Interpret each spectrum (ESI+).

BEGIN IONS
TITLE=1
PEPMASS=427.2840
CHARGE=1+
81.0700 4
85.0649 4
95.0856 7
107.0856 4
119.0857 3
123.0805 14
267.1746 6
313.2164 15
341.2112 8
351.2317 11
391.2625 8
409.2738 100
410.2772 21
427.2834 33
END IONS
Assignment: Ion formula C27H39O4+; adduct and structure open. (p = 1.00). Retention 4.8 min.
Peak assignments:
- 427.2834 C27H39O4+ precursor
- 409.2738 C27H37O3+ loss of H2O
- 391.2625 C27H35O2+ loss of 2 H2O
- 351.2317 C24H31O2+ loss of C3H8O2
- 341.2112 C22H29O3+ loss of C5H10O
- 313.2164 C21H29O2+
- 267.1746 C19H23O+
- 123.0805 C8H11O+
- 107.0856 C8H11+
- 95.0856 C7H11+
- 85.0649 C5H9O+
- 81.0700 C6H9+

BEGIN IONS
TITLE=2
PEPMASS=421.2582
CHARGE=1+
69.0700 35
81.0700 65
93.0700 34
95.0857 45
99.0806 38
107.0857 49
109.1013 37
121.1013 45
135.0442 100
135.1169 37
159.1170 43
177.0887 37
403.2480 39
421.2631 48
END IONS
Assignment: Tentative composition C24H37O6+. (p = 0.86). Retention 4.7 min.
Peak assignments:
- 421.2631 C24H37O6+ precursor
- 403.2480 C24H35O5+ loss of H2O
- 159.1170 C12H15+
- 135.1169 C10H15+
- 135.0442 C8H7O2+
- 109.1013 C8H13+
- 107.0857 C8H11+
- 99.0806 C6H11O+
- 95.0857 C7H11+
- 93.0700 C7H9+
- 81.0700 C6H9+
- 69.0700 C5H9+

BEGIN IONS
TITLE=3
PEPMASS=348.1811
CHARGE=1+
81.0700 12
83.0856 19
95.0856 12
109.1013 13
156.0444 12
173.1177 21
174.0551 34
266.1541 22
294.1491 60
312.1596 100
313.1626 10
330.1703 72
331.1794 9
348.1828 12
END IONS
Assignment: Likely formula C19H25NO5 ([M+H]+, ion C19H26NO5+). (p = 0.89). Retention 4.8 min.
Peak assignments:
- 348.1828 C19H26NO5+ precursor
- 330.1703 C19H24NO4+ loss of H2O
- 312.1596 C19H22NO3+ loss of 2 H2O
- 294.1491 C19H20NO2+ loss of 3 H2O
- 266.1541 C18H20NO+ loss of CH6O4
- 174.0551 C10H8NO2+
- 173.1177 C9H17O3+
- 156.0444 C10H6NO+
- 109.1013 C8H13+
- 95.0856 C7H11+
- 83.0856 C6H11+
- 81.0700 C6H9+

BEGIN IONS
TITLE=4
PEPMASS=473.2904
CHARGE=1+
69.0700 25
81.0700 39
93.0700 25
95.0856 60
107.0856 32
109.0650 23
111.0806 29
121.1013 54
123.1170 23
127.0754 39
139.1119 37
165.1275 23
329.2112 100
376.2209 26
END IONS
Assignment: Tentative composition C28H41O6+. (p = 0.86). Retention 4.8 min.
Peak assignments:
- 329.2112 C21H29O3+
- 165.1275 C11H17O+
- 139.1119 C9H15O+
- 127.0754 C7H11O2+
- 111.0806 C7H11O+
- 109.0650 C7H9O+
- 107.0856 C8H11+
- 95.0856 C7H11+
- 93.0700 C7H9+
- 81.0700 C6H9+
- 69.0700 C5H9+

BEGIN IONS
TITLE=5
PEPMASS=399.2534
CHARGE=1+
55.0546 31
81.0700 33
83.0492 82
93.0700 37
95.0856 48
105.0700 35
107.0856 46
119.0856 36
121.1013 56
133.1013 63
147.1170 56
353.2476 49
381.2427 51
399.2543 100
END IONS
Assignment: Ion formula C25H35O4+; adduct and structure open. (p = 1.00). Retention 4.8 min.
Peak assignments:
- 399.2543 C25H35O4+ precursor
- 381.2427 C25H33O3+ loss of H2O
- 353.2476 C24H33O2+ loss of CH2O2
- 147.1170 C11H15+
- 119.0856 C9H11+
- 107.0856 C8H11+
- 105.0700 C8H9+
- 95.0856 C7H11+
- 93.0700 C7H9+
- 83.0492 C5H7O+
- 81.0700 C6H9+
- 55.0546 C4H7+

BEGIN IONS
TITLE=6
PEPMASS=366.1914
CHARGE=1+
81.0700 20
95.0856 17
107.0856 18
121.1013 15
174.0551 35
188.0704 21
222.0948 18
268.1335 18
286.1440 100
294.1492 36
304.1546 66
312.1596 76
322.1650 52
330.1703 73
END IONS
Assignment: Likely formula C19H27NO6 ([M+H]+, ion C19H28NO6+). (p = 0.80). Retention 4.7 min.
Peak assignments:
- 330.1703 C19H24NO4+ loss of 2 H2O
- 322.1650 C17H24NO5+ loss of C2H4O
- 312.1596 C19H22NO3+ loss of 3 H2O
- 304.1546 C17H22NO4+ loss of C2H6O2
- 294.1492 C19H20NO2+ loss of H8O4
- 286.1440 C17H20NO3+ loss of C2H8O3
- 268.1335 C17H18NO2+ loss of C2H10O4
- 188.0704 C11H10NO2+
- 174.0551 C10H8NO2+
- 107.0856 C8H11+
- 95.0856 C7H11+
- 81.0700 C6H9+

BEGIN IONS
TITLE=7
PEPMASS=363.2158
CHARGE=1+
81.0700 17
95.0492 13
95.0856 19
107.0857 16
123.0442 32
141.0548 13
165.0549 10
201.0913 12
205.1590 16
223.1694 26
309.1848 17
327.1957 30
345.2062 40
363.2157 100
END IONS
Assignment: The ion is best explained as C21H31O5+. Retention 4.7 min.
Peak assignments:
- 363.2157 C21H31O5+ precursor
- 345.2062 C21H29O4+ loss of H2O
- 327.1957 C21H27O3+ loss of 2 H2O
- 309.1848 C21H25O2+ loss of 3 H2O
- 223.1694 C14H23O2+
- 205.1590 C14H21O+
- 201.0913 C13H13O2+
- 165.0549 C9H9O3+
- 141.0548 C7H9O3+
- 123.0442 C7H7O2+
- 107.0857 C8H11+
- 95.0856 C7H11+
- 95.0492 C6H7O+
- 81.0700 C6H9+

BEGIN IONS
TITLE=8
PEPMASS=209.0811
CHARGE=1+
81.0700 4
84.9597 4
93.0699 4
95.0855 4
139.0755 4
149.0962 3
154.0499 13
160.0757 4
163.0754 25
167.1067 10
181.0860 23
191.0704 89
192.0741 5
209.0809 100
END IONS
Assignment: Likely formula C11H12O4 ([M+H]+, ion C11H13O4+). (p = 0.83). Retention 4.8 min.
Possible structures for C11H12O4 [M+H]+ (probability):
- 6-Methoxymellein, COc1cc(O)c2c(c1)CC(C)OC2=O 6%
- Monaschromone, Cc1c(O)cc2c(c1O)C(=O)OC(C)C2 4%
- 2,4-dihydroxy-3-methyl-6-(2-oxopropyl)benzaldehyde, CC(=O)Cc1cc(O)c(C)c(O)c1C=O 3%
- not listed 87%
Peak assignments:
- 209.0809 C11H13O4+ precursor
- 191.0704 C11H11O3+ loss of H2O
- 181.0860 C10H13O3+ loss of CO
- 163.0754 C10H11O2+ loss of CH2O2
- 95.0855 C7H11+
- 93.0699 C7H9+
- 81.0700 C6H9+

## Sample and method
Organism: Alternaria
Instrument: Q Exactive
Sample metadata: material: fungal culture extract; method: C18 reverse phase, positive ESI, Q Exactive; time: 3 weeks; extract: ethyl acetate
Project: Chemical and Genetic Fungal Diversity
